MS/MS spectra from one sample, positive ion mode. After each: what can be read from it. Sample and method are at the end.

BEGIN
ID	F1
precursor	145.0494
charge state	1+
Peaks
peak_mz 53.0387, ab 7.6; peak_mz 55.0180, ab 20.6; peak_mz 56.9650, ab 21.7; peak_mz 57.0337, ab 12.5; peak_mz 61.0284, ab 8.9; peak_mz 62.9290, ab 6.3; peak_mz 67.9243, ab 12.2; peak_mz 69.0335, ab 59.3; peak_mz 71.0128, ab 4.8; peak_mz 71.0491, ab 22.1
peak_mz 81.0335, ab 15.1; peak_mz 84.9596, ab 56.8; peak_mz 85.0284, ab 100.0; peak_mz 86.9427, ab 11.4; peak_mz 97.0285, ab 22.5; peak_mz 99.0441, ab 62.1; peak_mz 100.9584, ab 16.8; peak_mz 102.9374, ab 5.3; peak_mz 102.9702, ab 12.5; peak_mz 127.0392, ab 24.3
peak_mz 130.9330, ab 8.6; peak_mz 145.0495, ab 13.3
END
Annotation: Ion formula C6H9O4+; adduct and structure open. Retention time: 10.2 min. Energy setting: 60.
Peaks: 53.0387 = C4H5+; 55.0180 = C3H3O+; 57.0337 = C3H5O+; 61.0284 = C2H5O2+; 69.0335 = C4H5O+; 71.0128 = C3H3O2+; 71.0491 = C4H7O+; 81.0335 = C5H5O+; 85.0284 = C4H5O2+; 97.0285 = C5H5O2+; 99.0441 = C5H7O2+; 127.0392 = C6H7O3+; 145.0495 = precursor

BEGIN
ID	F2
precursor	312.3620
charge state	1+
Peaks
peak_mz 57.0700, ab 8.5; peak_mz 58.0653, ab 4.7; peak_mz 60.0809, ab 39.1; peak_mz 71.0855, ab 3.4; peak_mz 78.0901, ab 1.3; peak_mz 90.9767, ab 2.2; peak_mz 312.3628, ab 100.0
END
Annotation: Ion formula C21H46N+; adduct and structure open. Retention time: 10.2 min. Energy setting: 60.
Peaks: 57.0700 = C4H9+; 58.0653 = C3H8N+; 60.0809 = C3H10N+; 71.0855 = C5H11+; 312.3628 = precursor

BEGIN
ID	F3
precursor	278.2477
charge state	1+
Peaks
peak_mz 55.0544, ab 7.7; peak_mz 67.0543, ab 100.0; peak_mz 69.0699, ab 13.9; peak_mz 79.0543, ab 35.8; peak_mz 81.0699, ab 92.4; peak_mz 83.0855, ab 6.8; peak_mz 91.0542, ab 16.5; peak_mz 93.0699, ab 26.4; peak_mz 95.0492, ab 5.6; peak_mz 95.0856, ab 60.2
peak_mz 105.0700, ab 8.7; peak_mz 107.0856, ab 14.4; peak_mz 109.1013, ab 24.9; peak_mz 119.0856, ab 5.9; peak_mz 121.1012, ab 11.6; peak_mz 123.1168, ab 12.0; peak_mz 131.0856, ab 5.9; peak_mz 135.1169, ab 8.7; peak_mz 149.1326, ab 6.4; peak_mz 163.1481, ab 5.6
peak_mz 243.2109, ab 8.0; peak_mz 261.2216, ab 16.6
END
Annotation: Ion formula C18H32NO+; adduct and structure open. Retention time: 10.2 min. Energy setting: 60.
Peaks: 55.0544 = C4H7+; 67.0543 = C5H7+; 69.0699 = C5H9+; 79.0543 = C6H7+; 81.0699 = C6H9+; 83.0855 = C6H11+; 91.0542 = C7H7+; 93.0699 = C7H9+; 95.0492 = C6H7O+; 95.0856 = C7H11+; 105.0700 = C8H9+; 107.0856 = C8H11+; 109.1013 = C8H13+; 119.0856 = C9H11+; 121.1012 = C9H13+; 123.1168 = C9H15+; 131.0856 = C10H11+; 135.1169 = C10H15+; 149.1326 = C11H17+; 163.1481 = C12H19+; 243.2109 = C18H27+; 261.2216 = C18H29O+

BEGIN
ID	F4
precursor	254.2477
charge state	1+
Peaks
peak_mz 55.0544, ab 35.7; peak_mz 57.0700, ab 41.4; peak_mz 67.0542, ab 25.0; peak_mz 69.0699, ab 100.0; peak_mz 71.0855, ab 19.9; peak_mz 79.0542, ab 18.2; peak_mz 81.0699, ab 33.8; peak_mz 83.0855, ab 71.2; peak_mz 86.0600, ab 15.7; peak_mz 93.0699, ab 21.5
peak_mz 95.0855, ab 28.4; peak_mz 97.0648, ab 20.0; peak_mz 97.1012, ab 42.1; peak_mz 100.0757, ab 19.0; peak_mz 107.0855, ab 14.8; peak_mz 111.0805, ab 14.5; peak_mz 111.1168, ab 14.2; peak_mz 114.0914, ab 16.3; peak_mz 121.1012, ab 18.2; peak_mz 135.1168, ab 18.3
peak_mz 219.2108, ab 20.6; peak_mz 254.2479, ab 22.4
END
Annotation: Ion formula C16H32NO+; adduct and structure open. Retention time: 10.3 min. Energy setting: 60.
Peaks: 55.0544 = C4H7+; 57.0700 = C4H9+; 67.0542 = C5H7+; 69.0699 = C5H9+; 71.0855 = C5H11+; 79.0542 = C6H7+; 81.0699 = C6H9+; 83.0855 = C6H11+; 86.0600 = C4H8NO+; 93.0699 = C7H9+; 95.0855 = C7H11+; 97.0648 = C6H9O+; 97.1012 = C7H13+; 100.0757 = C5H10NO+; 107.0855 = C8H11+; 111.0805 = C7H11O+; 111.1168 = C8H15+; 114.0914 = C6H12NO+; 121.1012 = C9H13+; 135.1168 = C10H15+; 219.2108 = C16H27+; 254.2479 = precursor

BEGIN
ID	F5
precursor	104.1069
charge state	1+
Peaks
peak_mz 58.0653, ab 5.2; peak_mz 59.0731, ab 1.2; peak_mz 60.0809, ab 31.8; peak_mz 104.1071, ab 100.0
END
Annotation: Ion formula C5H14NO+; adduct and structure open. Likely class: Organonitrogen compounds. May be an in-source fragment. Retention time: 10.3 min. Energy setting: 60.
Peaks: 58.0653 = C3H8N+; 60.0809 = C3H10N+; 104.1071 = precursor

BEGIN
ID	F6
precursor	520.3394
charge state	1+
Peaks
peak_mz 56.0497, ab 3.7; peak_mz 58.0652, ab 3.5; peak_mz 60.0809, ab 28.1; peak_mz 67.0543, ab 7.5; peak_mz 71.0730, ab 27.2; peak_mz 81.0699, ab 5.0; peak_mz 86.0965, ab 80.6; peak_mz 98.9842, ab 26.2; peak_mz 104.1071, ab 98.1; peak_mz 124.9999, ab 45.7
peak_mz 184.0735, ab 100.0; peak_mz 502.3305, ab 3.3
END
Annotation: Lipid: LPC 18:2 (C26H50NO7P, [M+H]+). Retention time: 10.4 min. Energy setting: 60.
Peaks: 60.0809 = C3H10N+; 67.0543 = C5H7+; 81.0699 = C6H9+; 86.0965 = C5H12N+; 98.9842 = H4O4P+; 104.1071 = C5H14NO+; 124.9999 = C2H6O4P+; 184.0735 = C5H15NO4P+

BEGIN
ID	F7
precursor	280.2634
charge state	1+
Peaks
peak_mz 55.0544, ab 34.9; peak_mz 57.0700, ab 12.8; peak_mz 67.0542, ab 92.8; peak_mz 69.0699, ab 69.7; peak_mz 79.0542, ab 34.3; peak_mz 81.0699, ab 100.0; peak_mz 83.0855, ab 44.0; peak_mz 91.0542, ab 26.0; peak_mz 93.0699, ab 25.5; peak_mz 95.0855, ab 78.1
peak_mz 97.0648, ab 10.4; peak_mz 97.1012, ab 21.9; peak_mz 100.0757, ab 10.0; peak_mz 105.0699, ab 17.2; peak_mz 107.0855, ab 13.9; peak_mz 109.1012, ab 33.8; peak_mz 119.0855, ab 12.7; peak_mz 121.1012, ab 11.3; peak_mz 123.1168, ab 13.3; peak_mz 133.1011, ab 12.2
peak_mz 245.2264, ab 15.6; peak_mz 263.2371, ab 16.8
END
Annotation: Ion formula C18H34NO+; adduct and structure open. Likely class: Fatty Acyls. Retention time: 10.5 min. Energy setting: 60.
Peaks: 55.0544 = C4H7+; 57.0700 = C4H9+; 67.0542 = C5H7+; 69.0699 = C5H9+; 79.0542 = C6H7+; 81.0699 = C6H9+; 83.0855 = C6H11+; 91.0542 = C7H7+; 93.0699 = C7H9+; 95.0855 = C7H11+; 97.0648 = C6H9O+; 97.1012 = C7H13+; 100.0757 = C5H10NO+; 105.0699 = C8H9+; 107.0855 = C8H11+; 109.1012 = C8H13+; 119.0855 = C9H11+; 121.1012 = C9H13+; 123.1168 = C9H15+; 133.1011 = C10H13+; 245.2264 = C18H29+; 263.2371 = C18H31O+

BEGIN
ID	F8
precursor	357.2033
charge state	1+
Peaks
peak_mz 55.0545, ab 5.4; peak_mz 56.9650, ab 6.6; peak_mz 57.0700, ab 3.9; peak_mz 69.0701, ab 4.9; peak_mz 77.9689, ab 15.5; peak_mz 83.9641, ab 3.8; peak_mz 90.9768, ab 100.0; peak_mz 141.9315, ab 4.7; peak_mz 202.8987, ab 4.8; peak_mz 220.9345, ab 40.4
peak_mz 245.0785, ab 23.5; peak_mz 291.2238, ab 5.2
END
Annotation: Unknown. Retention time: 10.5 min. Energy setting: 60.

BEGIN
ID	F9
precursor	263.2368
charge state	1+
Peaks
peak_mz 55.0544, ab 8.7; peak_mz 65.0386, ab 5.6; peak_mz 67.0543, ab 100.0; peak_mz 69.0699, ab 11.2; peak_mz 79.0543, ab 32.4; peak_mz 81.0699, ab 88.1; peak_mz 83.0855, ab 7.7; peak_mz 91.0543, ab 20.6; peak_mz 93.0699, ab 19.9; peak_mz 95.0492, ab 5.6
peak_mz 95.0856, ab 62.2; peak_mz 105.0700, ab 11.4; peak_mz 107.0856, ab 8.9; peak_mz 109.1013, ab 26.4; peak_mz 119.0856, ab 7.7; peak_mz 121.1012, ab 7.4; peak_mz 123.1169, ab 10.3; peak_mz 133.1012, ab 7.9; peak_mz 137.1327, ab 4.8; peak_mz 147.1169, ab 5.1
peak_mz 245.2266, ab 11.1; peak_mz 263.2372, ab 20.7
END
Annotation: Ion formula C18H31O+; adduct and structure open. Likely class: Fatty Acyls. Retention time: 10.5 min. Energy setting: 60.
Peaks: 55.0544 = C4H7+; 65.0386 = C5H5+; 67.0543 = C5H7+; 69.0699 = C5H9+; 79.0543 = C6H7+; 81.0699 = C6H9+; 83.0855 = C6H11+; 91.0543 = C7H7+; 93.0699 = C7H9+; 95.0492 = C6H7O+; 95.0856 = C7H11+; 105.0700 = C8H9+; 107.0856 = C8H11+; 109.1013 = C8H13+; 119.0856 = C9H11+; 121.1012 = C9H13+; 123.1169 = C9H15+; 133.1012 = C10H13+; 137.1327 = C10H17+; 147.1169 = C11H15+; 245.2266 = C18H29+; 263.2372 = precursor

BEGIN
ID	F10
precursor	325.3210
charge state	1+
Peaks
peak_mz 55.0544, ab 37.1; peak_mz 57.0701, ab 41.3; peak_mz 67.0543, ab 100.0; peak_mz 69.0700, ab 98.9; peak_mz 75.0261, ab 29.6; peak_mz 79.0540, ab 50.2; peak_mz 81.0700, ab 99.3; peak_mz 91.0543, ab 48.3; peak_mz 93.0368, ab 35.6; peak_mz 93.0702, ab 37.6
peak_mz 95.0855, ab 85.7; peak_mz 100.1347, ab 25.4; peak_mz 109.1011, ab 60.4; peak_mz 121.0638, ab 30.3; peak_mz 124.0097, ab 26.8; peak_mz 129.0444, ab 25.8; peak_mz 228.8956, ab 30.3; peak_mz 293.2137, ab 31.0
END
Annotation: Level 4: C20H40N2O | [M+H]+. Retention time: 10.5 min. Energy setting: 60.
Peaks: 55.0544 = C4H7+; 57.0701 = C4H9+; 67.0543 = C5H7+; 69.0700 = C5H9+; 79.0540 = C6H7+; 81.0700 = C6H9+; 91.0543 = C7H7+; 93.0702 = C7H9+; 95.0855 = C7H11+; 109.1011 = C8H13+

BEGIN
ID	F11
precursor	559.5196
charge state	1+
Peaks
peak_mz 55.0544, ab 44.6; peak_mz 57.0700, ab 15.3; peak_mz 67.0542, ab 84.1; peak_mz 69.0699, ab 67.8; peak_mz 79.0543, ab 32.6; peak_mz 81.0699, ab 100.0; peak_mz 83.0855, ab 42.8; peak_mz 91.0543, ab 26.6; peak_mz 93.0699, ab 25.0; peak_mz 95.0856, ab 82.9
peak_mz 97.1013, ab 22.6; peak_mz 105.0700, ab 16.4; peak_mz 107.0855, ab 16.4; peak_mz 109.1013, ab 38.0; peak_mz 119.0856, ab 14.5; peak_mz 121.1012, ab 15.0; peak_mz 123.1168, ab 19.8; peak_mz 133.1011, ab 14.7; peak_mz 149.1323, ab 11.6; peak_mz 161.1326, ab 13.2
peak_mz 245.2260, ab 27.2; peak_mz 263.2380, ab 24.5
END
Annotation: Ion formula C36H67N2O2+; adduct and structure open. Retention time: 10.5 min. Energy setting: 60.
Peaks: 55.0544 = C4H7+; 57.0700 = C4H9+; 67.0542 = C5H7+; 69.0699 = C5H9+; 79.0543 = C6H7+; 81.0699 = C6H9+; 83.0855 = C6H11+; 91.0543 = C7H7+; 93.0699 = C7H9+; 95.0856 = C7H11+; 97.1013 = C7H13+; 105.0700 = C8H9+; 107.0855 = C8H11+; 109.1013 = C8H13+; 119.0856 = C9H11+; 121.1012 = C9H13+; 123.1168 = C9H15+; 133.1011 = C10H13+; 149.1323 = C11H17+; 161.1326 = C12H17+; 245.2260 = C18H29+; 263.2380 = C18H31O+

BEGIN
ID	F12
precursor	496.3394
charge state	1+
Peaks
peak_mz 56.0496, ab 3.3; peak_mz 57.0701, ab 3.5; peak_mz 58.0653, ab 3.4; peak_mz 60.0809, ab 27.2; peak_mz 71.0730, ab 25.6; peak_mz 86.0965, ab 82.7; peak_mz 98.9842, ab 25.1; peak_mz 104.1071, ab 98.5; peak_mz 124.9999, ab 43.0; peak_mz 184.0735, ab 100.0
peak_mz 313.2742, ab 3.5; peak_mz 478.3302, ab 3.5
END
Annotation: Lipid: LPC 16:0 (C24H50NO7P, [M+H]+). Retention time: 10.5 min. Energy setting: 60.
Peaks: 60.0809 = C3H10N+; 86.0965 = C5H12N+; 98.9842 = H4O4P+; 104.1071 = C5H14NO+; 124.9999 = C2H6O4P+; 184.0735 = C5H15NO4P+

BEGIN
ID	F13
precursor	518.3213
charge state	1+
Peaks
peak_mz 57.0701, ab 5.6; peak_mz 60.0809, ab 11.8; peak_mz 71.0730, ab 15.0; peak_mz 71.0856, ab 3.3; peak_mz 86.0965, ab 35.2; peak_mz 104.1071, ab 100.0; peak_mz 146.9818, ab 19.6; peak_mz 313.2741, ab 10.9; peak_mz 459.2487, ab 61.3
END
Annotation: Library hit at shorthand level: LPC 16:0 | C24H50NO7P | [M+Na]+. Retention time: 10.5 min. Energy setting: 60.
Peaks: 57.0701 = C4H9+; 60.0809 = C3H10N+; 71.0856 = C5H11+; 86.0965 = C5H12N+; 104.1071 = C5H14NO+; 146.9818 = C2H5NaO4P+; 313.2741 = C19H37O3+; 459.2487 = C21H41NaO7P+

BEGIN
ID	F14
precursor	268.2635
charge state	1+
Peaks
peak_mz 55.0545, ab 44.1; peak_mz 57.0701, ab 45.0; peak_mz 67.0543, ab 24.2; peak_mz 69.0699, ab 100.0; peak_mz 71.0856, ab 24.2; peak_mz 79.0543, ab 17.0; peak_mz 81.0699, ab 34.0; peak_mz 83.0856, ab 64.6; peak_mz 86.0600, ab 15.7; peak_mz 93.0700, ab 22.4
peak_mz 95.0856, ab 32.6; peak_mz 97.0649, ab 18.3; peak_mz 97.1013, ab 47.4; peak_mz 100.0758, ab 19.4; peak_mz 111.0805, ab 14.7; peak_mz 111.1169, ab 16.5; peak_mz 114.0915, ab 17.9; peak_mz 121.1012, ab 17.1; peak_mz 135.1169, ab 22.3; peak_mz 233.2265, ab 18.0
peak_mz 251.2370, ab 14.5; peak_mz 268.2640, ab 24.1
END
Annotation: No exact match. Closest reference: FA 18:1 amide ([M+H]+ 282.2791), shifted by -14.0157 (-CH2). 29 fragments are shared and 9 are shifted. So [M+H]+ of C17H33NO. Most simply one CH2 fewer (demethylated form or lower homolog), position undetermined. Retention time: 10.5 min. Energy setting: 60.
Peaks: 55.0545 = C4H7+; 57.0701 = C4H9+; 67.0543 = C5H7+; 69.0699 = C5H9+; 71.0856 = C5H11+; 79.0543 = C6H7+; 81.0699 = C6H9+; 83.0856 = C6H11+; 86.0600 = C4H8NO+; 93.0700 = C7H9+; 95.0856 = C7H11+; 97.0649 = C6H9O+; 97.1013 = C7H13+; 100.0758 = C5H10NO+; 111.0805 = C7H11O+; 111.1169 = C8H15+; 114.0915 = C6H12NO+; 121.1012 = C9H13+; 135.1169 = C10H15+; 233.2265 = C17H29+; 251.2370 = C17H31O+; 268.2640 = precursor

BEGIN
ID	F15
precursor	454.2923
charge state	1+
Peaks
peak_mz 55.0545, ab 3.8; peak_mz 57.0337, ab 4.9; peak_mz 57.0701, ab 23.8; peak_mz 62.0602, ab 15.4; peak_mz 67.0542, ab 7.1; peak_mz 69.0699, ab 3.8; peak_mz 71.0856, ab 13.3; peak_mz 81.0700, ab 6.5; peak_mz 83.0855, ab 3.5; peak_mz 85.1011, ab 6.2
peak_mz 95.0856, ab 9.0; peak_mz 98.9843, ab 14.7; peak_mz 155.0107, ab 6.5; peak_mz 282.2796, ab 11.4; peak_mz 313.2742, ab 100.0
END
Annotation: Level 3: LPE 16:0 | C21H44NO7P | [M+H]+. Retention time: 10.5 min. Energy setting: 60.
Peaks: 57.0337 = C3H5O+; 57.0701 = C4H9+; 62.0602 = C2H8NO+; 67.0542 = C5H7+; 71.0856 = C5H11+; 81.0700 = C6H9+; 85.1011 = C6H13+; 95.0856 = C7H11+; 98.9843 = H4O4P+; 155.0107 = C3H8O5P+; 282.2796 = C18H36NO+; 313.2742 = C19H37O3+

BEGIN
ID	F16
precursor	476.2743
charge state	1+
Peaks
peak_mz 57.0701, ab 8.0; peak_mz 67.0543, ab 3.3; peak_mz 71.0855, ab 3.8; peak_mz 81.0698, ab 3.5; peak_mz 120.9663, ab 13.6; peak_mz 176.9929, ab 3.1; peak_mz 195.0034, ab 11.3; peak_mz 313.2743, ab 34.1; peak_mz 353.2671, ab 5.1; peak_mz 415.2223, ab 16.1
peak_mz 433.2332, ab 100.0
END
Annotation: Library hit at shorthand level: LPE 16:0 | C21H44NO7P | [M+Na]+. Retention time: 10.6 min. Energy setting: 60.
Peaks: 57.0701 = C4H9+; 67.0543 = C5H7+; 71.0855 = C5H11+; 81.0698 = C6H9+; 176.9929 = C3H7NaO5P+; 195.0034 = C3H9NaO6P+; 313.2743 = C19H37O3+; 353.2671 = C19H38NaO4+; 415.2223 = C19H37NaO6P+; 433.2332 = C19H39NaO7P+

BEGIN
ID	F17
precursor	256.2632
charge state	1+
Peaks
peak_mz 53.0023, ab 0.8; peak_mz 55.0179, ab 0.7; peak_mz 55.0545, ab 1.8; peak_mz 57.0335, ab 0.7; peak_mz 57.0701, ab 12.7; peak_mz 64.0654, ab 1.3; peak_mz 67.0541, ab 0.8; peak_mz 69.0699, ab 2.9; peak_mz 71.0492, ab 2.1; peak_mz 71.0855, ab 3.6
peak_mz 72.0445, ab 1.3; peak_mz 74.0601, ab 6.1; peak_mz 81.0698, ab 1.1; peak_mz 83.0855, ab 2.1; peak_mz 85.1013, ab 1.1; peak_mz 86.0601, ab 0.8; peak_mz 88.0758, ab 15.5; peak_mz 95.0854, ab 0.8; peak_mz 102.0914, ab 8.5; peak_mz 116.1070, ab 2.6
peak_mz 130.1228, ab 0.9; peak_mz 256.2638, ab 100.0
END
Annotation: Putatively Palmitamide (C16H33NO, [M+H]+): CCCCCCCCCCCCCCCC(N)=O Lipid shorthand: FA 16:0 amide. Chain, branch and double-bond positions are not determined. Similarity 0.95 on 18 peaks. Retention time: 10.6 min. Energy setting: 60.
Peaks: 55.0545 = C4H7+; 57.0701 = C4H9+; 67.0541 = C5H7+; 69.0699 = C5H9+; 71.0492 = C4H7O+; 71.0855 = C5H11+; 74.0601 = C3H8NO+; 81.0698 = C6H9+; 83.0855 = C6H11+; 85.1013 = C6H13+; 86.0601 = C4H8NO+; 88.0758 = C4H10NO+; 95.0854 = C7H11+; 102.0914 = C5H12NO+; 116.1070 = C6H14NO+; 130.1228 = C7H16NO+; 256.2638 = precursor

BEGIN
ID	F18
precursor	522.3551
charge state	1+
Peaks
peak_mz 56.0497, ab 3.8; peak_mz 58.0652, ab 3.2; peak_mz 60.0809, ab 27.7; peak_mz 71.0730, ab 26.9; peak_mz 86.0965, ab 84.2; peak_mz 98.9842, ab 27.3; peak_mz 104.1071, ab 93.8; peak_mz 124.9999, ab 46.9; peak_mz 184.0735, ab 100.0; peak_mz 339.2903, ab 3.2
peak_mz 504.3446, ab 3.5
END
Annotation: lysophosphatidylcholine; LPC 18:1; C26H52NO7P; [M+H]+. Retention time: 10.6 min. Energy setting: 60.
Peaks: 60.0809 = C3H10N+; 86.0965 = C5H12N+; 98.9842 = H4O4P+; 104.1071 = C5H14NO+; 124.9999 = C2H6O4P+; 184.0735 = C5H15NO4P+

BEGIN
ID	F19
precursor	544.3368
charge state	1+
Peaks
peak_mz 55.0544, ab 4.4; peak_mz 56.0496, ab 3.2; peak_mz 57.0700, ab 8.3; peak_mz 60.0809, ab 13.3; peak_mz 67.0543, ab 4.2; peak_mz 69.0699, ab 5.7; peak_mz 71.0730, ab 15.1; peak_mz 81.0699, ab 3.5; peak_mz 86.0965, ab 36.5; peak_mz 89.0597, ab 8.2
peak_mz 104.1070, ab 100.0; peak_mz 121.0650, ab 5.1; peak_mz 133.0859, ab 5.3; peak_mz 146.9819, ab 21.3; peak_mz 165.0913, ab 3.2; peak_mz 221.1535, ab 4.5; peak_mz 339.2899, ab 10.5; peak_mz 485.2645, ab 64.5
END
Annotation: Level 3: C26H52NO7P | [M+Na]+ | LPC 18:1 or isomer. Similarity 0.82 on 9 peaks. Retention time: 10.6 min. Energy setting: 60.
Peaks: 81.0699 = C6H9+; 86.0965 = C5H12N+; 104.1070 = C5H14NO+; 146.9819 = C2H5NaO4P+; 339.2899 = C21H39O3+; 485.2645 = C23H43NaO7P+

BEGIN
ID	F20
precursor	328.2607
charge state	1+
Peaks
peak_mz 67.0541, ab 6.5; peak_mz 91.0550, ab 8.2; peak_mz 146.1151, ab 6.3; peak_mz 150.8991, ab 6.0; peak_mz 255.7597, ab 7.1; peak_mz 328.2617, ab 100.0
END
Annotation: Not annotated. Retention time: 10.6 min. Energy setting: 60.

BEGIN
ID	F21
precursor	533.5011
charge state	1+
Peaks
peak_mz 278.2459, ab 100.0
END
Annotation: Ion formula C32H66N2NaO2+; adduct and structure open. This ion alone may not settle the call. Retention time: 10.7 min. Energy setting: 60.
Peaks: 278.2459 = C16H33NNaO+

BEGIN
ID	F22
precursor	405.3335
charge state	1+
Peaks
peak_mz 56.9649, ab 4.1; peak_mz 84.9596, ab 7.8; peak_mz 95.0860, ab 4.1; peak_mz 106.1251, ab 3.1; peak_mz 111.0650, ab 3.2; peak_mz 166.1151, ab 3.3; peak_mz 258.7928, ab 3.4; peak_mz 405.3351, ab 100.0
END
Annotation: Not annotated. Retention time: 10.7 min. Energy setting: 60.

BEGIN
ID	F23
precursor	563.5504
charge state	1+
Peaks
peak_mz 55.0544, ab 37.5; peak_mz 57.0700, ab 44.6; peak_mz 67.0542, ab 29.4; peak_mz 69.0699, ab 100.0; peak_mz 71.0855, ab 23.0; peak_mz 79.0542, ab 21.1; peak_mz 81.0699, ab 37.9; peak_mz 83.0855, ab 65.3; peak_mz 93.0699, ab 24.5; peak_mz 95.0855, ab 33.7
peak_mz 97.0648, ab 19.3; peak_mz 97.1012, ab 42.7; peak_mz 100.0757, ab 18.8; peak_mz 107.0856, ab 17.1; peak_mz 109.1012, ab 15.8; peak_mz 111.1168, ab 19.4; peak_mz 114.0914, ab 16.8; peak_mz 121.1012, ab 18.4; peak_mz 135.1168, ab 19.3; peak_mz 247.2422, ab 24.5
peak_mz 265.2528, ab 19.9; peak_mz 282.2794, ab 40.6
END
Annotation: Ion formula C36H71N2O2+; adduct and structure open. Retention time: 10.7 min. Energy setting: 60.
Peaks: 55.0544 = C4H7+; 57.0700 = C4H9+; 67.0542 = C5H7+; 69.0699 = C5H9+; 71.0855 = C5H11+; 79.0542 = C6H7+; 81.0699 = C6H9+; 83.0855 = C6H11+; 93.0699 = C7H9+; 95.0855 = C7H11+; 97.0648 = C6H9O+; 97.1012 = C7H13+; 100.0757 = C5H10NO+; 107.0856 = C8H11+; 109.1012 = C8H13+; 111.1168 = C8H15+; 114.0914 = C6H12NO+; 121.1012 = C9H13+; 135.1168 = C10H15+; 247.2422 = C18H31+; 265.2528 = C18H33O+; 282.2794 = C18H36NO+

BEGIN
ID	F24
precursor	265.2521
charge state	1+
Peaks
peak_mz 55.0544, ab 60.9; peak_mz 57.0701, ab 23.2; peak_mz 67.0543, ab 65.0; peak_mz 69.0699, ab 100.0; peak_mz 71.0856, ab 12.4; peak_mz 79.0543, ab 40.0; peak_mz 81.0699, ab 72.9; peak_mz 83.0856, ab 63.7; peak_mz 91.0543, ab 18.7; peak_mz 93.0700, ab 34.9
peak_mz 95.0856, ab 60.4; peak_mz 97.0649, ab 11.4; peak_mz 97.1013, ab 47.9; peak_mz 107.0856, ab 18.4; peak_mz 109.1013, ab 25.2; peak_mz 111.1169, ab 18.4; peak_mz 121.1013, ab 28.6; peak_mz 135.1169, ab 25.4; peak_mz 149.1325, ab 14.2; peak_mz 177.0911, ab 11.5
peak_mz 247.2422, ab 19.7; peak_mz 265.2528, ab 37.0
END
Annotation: Ion formula C18H33O+; adduct and structure open. Retention time: 10.7 min. Energy setting: 60.
Peaks: 55.0544 = C4H7+; 57.0701 = C4H9+; 67.0543 = C5H7+; 69.0699 = C5H9+; 71.0856 = C5H11+; 79.0543 = C6H7+; 81.0699 = C6H9+; 83.0856 = C6H11+; 91.0543 = C7H7+; 93.0700 = C7H9+; 95.0856 = C7H11+; 97.0649 = C6H9O+; 97.1013 = C7H13+; 107.0856 = C8H11+; 109.1013 = C8H13+; 111.1169 = C8H15+; 121.1013 = C9H13+; 135.1169 = C10H15+; 149.1325 = C11H17+; 247.2422 = C18H31+; 265.2528 = precursor

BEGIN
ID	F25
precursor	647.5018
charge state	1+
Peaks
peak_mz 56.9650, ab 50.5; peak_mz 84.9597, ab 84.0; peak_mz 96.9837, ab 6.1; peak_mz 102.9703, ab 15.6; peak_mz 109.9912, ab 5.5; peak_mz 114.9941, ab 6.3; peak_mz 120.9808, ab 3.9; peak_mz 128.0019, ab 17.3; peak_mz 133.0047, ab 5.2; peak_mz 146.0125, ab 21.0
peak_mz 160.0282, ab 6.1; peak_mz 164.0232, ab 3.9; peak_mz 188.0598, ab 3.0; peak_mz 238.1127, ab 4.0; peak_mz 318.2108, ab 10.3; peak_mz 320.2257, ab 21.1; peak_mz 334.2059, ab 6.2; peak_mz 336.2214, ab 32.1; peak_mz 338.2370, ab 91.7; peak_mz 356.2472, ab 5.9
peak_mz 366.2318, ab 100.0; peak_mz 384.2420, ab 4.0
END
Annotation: Unknown. Retention time: 10.7 min. Energy setting: 60.

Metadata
Acquired on: Thermo Q Exactive Orbitrap
Method: positive mode, data-dependent top5 MS2
Run type: pooled QC
This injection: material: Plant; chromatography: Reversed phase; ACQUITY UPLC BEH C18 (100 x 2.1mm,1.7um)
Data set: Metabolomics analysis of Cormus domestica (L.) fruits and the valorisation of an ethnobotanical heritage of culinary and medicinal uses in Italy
